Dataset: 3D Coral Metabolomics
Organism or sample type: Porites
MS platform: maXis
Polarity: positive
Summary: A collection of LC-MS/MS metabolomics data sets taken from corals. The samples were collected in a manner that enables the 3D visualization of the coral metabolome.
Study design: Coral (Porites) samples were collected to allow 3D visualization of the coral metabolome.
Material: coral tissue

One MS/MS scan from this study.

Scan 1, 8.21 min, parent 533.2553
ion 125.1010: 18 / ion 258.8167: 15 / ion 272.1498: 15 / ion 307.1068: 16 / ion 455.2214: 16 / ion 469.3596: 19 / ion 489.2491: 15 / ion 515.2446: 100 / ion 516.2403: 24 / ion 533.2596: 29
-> Formula C26H29FN10O2 ([M+H]+), rings plus double bonds: 17. No structure assigned.
Assigned peaks: 515.2446 = C26H28FN10O+ loss of H2O
